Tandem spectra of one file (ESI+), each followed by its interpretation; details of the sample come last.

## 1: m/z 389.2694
149.0235 999 C8H5O3+
353.2477 609 C24H33O2+ (2 H2O lost)
371.2585 453 C24H35O3+ (H2O lost)
95.0856 247 C7H11+
335.2371 209 C24H31O+ (3 H2O lost)
354.2507 195
71.0859 165 C5H11+
81.0701 159 C6H9+
121.1014 155
107.0856 144 C8H11+
Best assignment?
Composition C24H37O4+; not identified further. Class: Steroids and steroid derivatives. RT 3.6 min.

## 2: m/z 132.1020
86.0965 999 C5H12N+ (CH2O2 lost)
88.0042 106
122.0193 103
97.0095 77
87.1005 66
99.0043 54
69.0702 50 C5H9+ (CH5NO2 lost)
89.0019 44
105.0699 43
98.0072 41
Which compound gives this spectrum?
Ion C6H14NO2+, likely [M+H]+ of C6H13NO2; structure open. Class: Carboxylic acids and derivatives. RT 3.2 min.
Candidates for C6H13NO2 [M+H]+, with the chance of each: Leucine, CC(C)CC(N)C(=O)O 13% | Isoleucine, CCC(C)C(N)C(=O)O 6% | Norleucine, CCCCC(N)C(=O)O 4% | not listed 77%

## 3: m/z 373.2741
219.1745 999 C15H23O+
157.0609 741
355.2629 469 C24H35O2+ (H2O lost)
107.0856 196 C8H11+
373.2761 185 precursor
81.0701 178 C6H9+
95.0866 160 C7H11+
159.1192 158
133.1031 153
119.0858 150 C9H11+
What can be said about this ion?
Composition C24H37O3+; not identified further. RT 3.6 min.

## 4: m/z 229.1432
147.1171 999 C11H15+ (CH6O4 lost)
229.1433 831 precursor
165.1276 439 C11H17O+ (CH2O2 + H2O lost)
81.0701 279 C6H9+
123.1170 233 C9H15+
175.1119 219 C12H15O+ (3 H2O lost)
157.1013 198 C12H13+ (H8O4 lost)
105.0700 187 C8H9+
119.0857 174 C9H11+
148.1204 148
Best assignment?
Composition C12H21O4+; not identified further. RT 3.5 min.

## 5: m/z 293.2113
209.1327 999 C16H17+ (C2H12O3 lost)
251.1792 962
81.0701 355 C6H9+
277.2160 337
95.0856 288 C7H11+
93.0698 283 C7H9+
151.1120 250 C10H15O+
107.0857 247 C8H11+
67.0545 235 C5H7+
121.1014 233
Which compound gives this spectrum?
Composition C18H29O3+; not identified further. RT 3.6 min.

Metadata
Organism: Mus musculus
MS platform: Q-Exactive
Preparation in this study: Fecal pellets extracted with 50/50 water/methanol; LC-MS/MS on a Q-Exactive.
This injection: material: feces; genotype: LDLR knockout; time: collection 1; setting: In chamber; treatment: intermittent hypoxia (IHH); extract: 50/50 water/methanol; cage: 10; dose: 4 weeks; latitude and longitude as deposited: 32.84 N, 117.26 W; medium: high-fat diet
Title: Mouse Fecal Metabolites
Keywords: Mouse, Fecal, Feces
